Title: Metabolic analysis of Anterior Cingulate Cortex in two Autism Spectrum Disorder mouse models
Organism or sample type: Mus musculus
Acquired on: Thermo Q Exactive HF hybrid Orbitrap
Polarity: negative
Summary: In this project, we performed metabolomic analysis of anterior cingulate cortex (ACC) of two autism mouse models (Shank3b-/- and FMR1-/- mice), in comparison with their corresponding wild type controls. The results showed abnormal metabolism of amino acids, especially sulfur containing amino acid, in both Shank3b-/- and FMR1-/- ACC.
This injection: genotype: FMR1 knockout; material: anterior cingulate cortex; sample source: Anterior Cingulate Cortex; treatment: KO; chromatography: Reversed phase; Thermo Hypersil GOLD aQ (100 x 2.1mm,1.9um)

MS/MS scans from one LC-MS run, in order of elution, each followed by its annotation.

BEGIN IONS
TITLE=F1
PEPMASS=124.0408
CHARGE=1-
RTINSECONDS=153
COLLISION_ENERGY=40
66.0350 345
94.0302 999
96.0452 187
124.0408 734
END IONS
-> Likely formula C6H7NO2 ([M-H]-, ion C6H6NO2-). Likely class: Organooxygen compounds.
Peak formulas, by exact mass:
- 66.0350 C4H4N-
- 94.0302 C5H4NO-
- 96.0452 C5H6NO-
- 124.0408 C6H6NO2- precursor
Candidates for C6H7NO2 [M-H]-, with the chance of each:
- 5-(hydroxymethyl)-1H-pyrrole-2-carbaldehyde, O=Cc1ccc(CO)[nH]1, p=0.24
- 4-(hydroxymethyl)-1H-pyrrole-2-carbaldehyde, O=Cc1cc(CO)c[nH]1, p=0.13
- 3-(hydroxymethyl)-1H-pyrrole-2-carbaldehyde, O=Cc1[nH]ccc1CO, p=0.09
- something else, p=0.54

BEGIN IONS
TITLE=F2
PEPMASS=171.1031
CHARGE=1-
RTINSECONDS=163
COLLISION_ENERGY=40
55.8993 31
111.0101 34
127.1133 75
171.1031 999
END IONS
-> Composition C9H15O3-; not identified further.
Peak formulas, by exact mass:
- 127.1133 C8H15O-
- 171.1031 C9H15O3- precursor

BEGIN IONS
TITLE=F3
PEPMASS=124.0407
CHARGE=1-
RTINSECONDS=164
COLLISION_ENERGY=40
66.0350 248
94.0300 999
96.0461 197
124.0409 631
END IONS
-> Likely formula C6H7NO2 ([M-H]-, ion C6H6NO2-). Likely class: Organooxygen compounds.
Peak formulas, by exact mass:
- 66.0350 C4H4N-
- 94.0300 C5H4NO-
- 96.0461 C5H6NO-
- 124.0409 C6H6NO2- precursor
Candidates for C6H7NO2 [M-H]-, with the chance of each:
- 5-(hydroxymethyl)-1H-pyrrole-2-carbaldehyde, O=Cc1ccc(CO)[nH]1, p=0.24
- 4-(hydroxymethyl)-1H-pyrrole-2-carbaldehyde, O=Cc1cc(CO)c[nH]1, p=0.13
- 3-(hydroxymethyl)-1H-pyrrole-2-carbaldehyde, O=Cc1[nH]ccc1CO, p=0.09
- something else, p=0.54

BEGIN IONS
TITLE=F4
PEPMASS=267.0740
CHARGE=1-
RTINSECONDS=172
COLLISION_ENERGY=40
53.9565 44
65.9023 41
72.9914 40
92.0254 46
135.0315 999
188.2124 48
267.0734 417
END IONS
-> Likely formula C10H12N4O5 ([M-H]-, ion C10H11N4O5-).
Peak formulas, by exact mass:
- 92.0254 C4H2N3-
- 135.0315 C5H3N4O-
- 267.0734 C10H11N4O5- precursor
Candidates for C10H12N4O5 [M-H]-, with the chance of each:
- Inosine, O=c1nc[nH]c2c1ncn2C1OC(CO)C(O)C1O, p=0.30
- Allopurinol riboside, OCC1OC(n2ncc3c(O)ncnc32)C(O)C1O, p=0.13
- O=c1ncn(C2OC(CO)C(O)C2O)c2nc[nH]c12, p=0.08
- something else, p=0.49

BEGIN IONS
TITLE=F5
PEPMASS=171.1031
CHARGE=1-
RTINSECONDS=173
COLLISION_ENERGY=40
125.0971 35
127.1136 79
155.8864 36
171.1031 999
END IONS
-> Composition C9H15O3-; not identified further.
Peak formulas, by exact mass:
- 125.0971 C8H13O-
- 127.1136 C8H15O-
- 171.1031 C9H15O3- precursor

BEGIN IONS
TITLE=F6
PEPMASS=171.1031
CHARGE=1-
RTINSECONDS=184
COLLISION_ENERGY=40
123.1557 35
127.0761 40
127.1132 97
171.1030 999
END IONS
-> Composition C9H15O3-; not identified further.
Peak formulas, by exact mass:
- 127.0761 C7H11O2-
- 127.1132 C8H15O-
- 171.1030 C9H15O3- precursor

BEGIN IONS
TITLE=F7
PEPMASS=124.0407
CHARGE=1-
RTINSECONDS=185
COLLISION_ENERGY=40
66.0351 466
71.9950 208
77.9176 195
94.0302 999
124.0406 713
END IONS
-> Likely formula C6H7NO2 ([M-H]-, ion C6H6NO2-).
Peak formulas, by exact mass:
- 66.0351 C4H4N-
- 94.0302 C5H4NO-
- 124.0406 C6H6NO2- precursor
Candidates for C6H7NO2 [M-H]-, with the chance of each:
- 5-(hydroxymethyl)-1H-pyrrole-2-carbaldehyde, O=Cc1ccc(CO)[nH]1, p=0.12
- 3-Hydroxypyridine-2-methanol, OCc1ncccc1O, p=0.04
- something else, p=0.84

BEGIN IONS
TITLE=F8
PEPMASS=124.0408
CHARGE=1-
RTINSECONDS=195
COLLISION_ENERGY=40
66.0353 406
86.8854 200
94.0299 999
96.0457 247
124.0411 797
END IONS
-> Likely formula C6H7NO2 ([M-H]-, ion C6H6NO2-).
Peak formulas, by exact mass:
- 66.0353 C4H4N-
- 94.0299 C5H4NO-
- 96.0457 C5H6NO-
- 124.0411 C6H6NO2- precursor
Candidates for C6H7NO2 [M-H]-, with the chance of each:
- 5-(hydroxymethyl)-1H-pyrrole-2-carbaldehyde, O=Cc1ccc(CO)[nH]1, p=0.24
- 4-(hydroxymethyl)-1H-pyrrole-2-carbaldehyde, O=Cc1cc(CO)c[nH]1, p=0.13
- 3-(hydroxymethyl)-1H-pyrrole-2-carbaldehyde, O=Cc1[nH]ccc1CO, p=0.09
- something else, p=0.54

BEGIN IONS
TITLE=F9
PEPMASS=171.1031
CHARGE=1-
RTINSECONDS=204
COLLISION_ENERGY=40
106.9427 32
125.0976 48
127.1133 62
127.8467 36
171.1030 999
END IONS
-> Composition C9H15O3-; not identified further.
Peak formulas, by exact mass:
- 125.0976 C8H13O-
- 127.1133 C8H15O-
- 171.1030 C9H15O3- precursor

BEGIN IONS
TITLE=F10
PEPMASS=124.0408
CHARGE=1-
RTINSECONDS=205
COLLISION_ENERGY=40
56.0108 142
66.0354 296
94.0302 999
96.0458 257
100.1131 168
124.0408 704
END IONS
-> Likely formula C6H7NO2 ([M-H]-, ion C6H6NO2-).
Peak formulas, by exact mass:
- 66.0354 C4H4N-
- 94.0302 C5H4NO-
- 96.0458 C5H6NO-
- 124.0408 C6H6NO2- precursor
Candidates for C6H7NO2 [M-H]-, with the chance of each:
- 3-Hydroxypyridine-2-methanol, OCc1ncccc1O, p=0.06
- 6-(hydroxymethyl)pyridin-3-ol, OCc1ccc(O)cn1, p=0.04
- something else, p=0.90

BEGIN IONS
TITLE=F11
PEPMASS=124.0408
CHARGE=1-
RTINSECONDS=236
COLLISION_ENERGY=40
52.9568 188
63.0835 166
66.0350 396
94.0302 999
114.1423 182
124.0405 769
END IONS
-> Likely formula C6H7NO2 ([M-H]-, ion C6H6NO2-).
Peak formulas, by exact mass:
- 66.0350 C4H4N-
- 94.0302 C5H4NO-
- 124.0405 C6H6NO2- precursor
Candidates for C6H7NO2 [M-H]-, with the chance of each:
- 5-(hydroxymethyl)-1H-pyrrole-2-carbaldehyde, O=Cc1ccc(CO)[nH]1, p=0.11
- 4-(hydroxymethyl)-1H-pyrrole-2-carbaldehyde, O=Cc1cc(CO)c[nH]1, p=0.11
- 3-(hydroxymethyl)-1H-pyrrole-2-carbaldehyde, O=Cc1[nH]ccc1CO, p=0.04
- something else, p=0.74

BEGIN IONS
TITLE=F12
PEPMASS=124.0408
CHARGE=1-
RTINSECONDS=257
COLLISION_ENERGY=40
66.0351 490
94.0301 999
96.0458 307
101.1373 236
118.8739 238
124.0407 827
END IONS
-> Likely formula C6H7NO2 ([M-H]-, ion C6H6NO2-). Likely class: Organooxygen compounds.
Peak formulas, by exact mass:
- 66.0351 C4H4N-
- 94.0301 C5H4NO-
- 96.0458 C5H6NO-
- 124.0407 C6H6NO2- precursor
Candidates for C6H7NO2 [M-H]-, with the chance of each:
- 5-(hydroxymethyl)-1H-pyrrole-2-carbaldehyde, O=Cc1ccc(CO)[nH]1, p=0.24
- 4-(hydroxymethyl)-1H-pyrrole-2-carbaldehyde, O=Cc1cc(CO)c[nH]1, p=0.13
- 3-(hydroxymethyl)-1H-pyrrole-2-carbaldehyde, O=Cc1[nH]ccc1CO, p=0.09
- something else, p=0.54

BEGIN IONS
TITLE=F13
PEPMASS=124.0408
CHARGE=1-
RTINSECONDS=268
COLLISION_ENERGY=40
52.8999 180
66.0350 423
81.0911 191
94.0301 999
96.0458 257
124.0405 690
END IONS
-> Likely formula C6H7NO2 ([M-H]-, ion C6H6NO2-).
Peak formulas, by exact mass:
- 66.0350 C4H4N-
- 94.0301 C5H4NO-
- 96.0458 C5H6NO-
- 124.0405 C6H6NO2- precursor
Candidates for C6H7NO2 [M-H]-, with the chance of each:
- 5-(hydroxymethyl)-1H-pyrrole-2-carbaldehyde, O=Cc1ccc(CO)[nH]1, p=0.12
- 4-(hydroxymethyl)-1H-pyrrole-2-carbaldehyde, O=Cc1cc(CO)c[nH]1, p=0.06
- 3-Hydroxypyridine-2-methanol, OCc1ncccc1O, p=0.05
- 6-(hydroxymethyl)pyridin-3-ol, OCc1ccc(O)cn1, p=0.05
- something else, p=0.72

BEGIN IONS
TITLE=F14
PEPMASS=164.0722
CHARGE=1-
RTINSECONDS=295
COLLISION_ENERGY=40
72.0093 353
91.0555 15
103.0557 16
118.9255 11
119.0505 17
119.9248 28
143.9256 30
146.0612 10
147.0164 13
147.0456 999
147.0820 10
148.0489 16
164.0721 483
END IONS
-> C9H11NO2, seen as [M-H]-; assigned to Phenylalanine, NC(Cc1ccccc1)C(=O)O. Likely class: Carboxylic acids and derivatives.
Peak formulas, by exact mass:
- 72.0093 C2H2NO2-
- 147.0456 C9H7O2-
- 164.0721 C9H10NO2- precursor
Candidates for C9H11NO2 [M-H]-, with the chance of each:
- Phenylalanine, NC(Cc1ccccc1)C(=O)O, p=0.97
- something else, p=0.03

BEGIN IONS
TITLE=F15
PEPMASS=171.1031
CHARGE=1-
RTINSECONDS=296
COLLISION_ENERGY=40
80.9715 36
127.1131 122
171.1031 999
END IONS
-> Composition C9H15O3-; not identified further.
Peak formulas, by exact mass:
- 127.1131 C8H15O-
- 171.1031 C9H15O3- precursor

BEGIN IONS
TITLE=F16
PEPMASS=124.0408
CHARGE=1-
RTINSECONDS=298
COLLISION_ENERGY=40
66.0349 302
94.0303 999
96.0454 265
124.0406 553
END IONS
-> Likely formula C6H7NO2 ([M-H]-, ion C6H6NO2-). Likely class: Organooxygen compounds.
Peak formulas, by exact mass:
- 66.0349 C4H4N-
- 94.0303 C5H4NO-
- 96.0454 C5H6NO-
- 124.0406 C6H6NO2- precursor
Candidates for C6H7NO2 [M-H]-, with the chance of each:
- 5-(hydroxymethyl)-1H-pyrrole-2-carbaldehyde, O=Cc1ccc(CO)[nH]1, p=0.24
- 4-(hydroxymethyl)-1H-pyrrole-2-carbaldehyde, O=Cc1cc(CO)c[nH]1, p=0.13
- 3-(hydroxymethyl)-1H-pyrrole-2-carbaldehyde, O=Cc1[nH]ccc1CO, p=0.09
- something else, p=0.54

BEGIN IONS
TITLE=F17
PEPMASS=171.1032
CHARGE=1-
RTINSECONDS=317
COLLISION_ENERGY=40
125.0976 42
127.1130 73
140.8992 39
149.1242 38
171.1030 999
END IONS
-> Composition C9H15O3-; not identified further.
Peak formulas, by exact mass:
- 125.0976 C8H13O-
- 127.1130 C8H15O-
- 171.1030 C9H15O3- precursor

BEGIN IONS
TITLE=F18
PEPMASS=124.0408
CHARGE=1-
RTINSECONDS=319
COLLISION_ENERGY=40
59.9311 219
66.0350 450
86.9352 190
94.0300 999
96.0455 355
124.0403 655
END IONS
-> Likely formula C6H7NO2 ([M-H]-, ion C6H6NO2-). Likely class: Organooxygen compounds.
Peak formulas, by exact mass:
- 66.0350 C4H4N-
- 94.0300 C5H4NO-
- 96.0455 C5H6NO-
- 124.0403 C6H6NO2- precursor
Candidates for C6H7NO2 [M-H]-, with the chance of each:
- 5-(hydroxymethyl)-1H-pyrrole-2-carbaldehyde, O=Cc1ccc(CO)[nH]1, p=0.24
- 4-(hydroxymethyl)-1H-pyrrole-2-carbaldehyde, O=Cc1cc(CO)c[nH]1, p=0.13
- 3-(hydroxymethyl)-1H-pyrrole-2-carbaldehyde, O=Cc1[nH]ccc1CO, p=0.09
- something else, p=0.54

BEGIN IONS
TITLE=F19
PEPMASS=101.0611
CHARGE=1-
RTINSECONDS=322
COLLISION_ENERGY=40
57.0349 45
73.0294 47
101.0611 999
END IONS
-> Likely formula C5H10O2 ([M-H]-, ion C5H9O2-).
Peak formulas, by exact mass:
- 57.0349 C3H5O-
- 73.0294 C3H5O2-
- 101.0611 C5H9O2- precursor
Candidates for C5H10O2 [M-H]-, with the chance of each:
- isovalerate, CC(C)CC(=O)O, p=0.08
- 2-methylbutanoate, CCC(C)C(=O)O, p=0.08
- Pivalic acid, CC(C)(C)C(=O)O, p=0.06
- something else, p=0.78

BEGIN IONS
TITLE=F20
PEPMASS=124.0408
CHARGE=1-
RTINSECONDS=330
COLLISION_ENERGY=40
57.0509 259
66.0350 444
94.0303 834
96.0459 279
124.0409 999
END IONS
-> Likely formula C6H7NO2 ([M-H]-, ion C6H6NO2-).
Peak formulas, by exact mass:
- 66.0350 C4H4N-
- 94.0303 C5H4NO-
- 96.0459 C5H6NO-
- 124.0409 C6H6NO2- precursor
Candidates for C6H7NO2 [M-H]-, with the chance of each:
- 5-(hydroxymethyl)-1H-pyrrole-2-carbaldehyde, O=Cc1ccc(CO)[nH]1, p=0.24
- 4-(hydroxymethyl)-1H-pyrrole-2-carbaldehyde, O=Cc1cc(CO)c[nH]1, p=0.13
- 3-(hydroxymethyl)-1H-pyrrole-2-carbaldehyde, O=Cc1[nH]ccc1CO, p=0.09
- something else, p=0.54
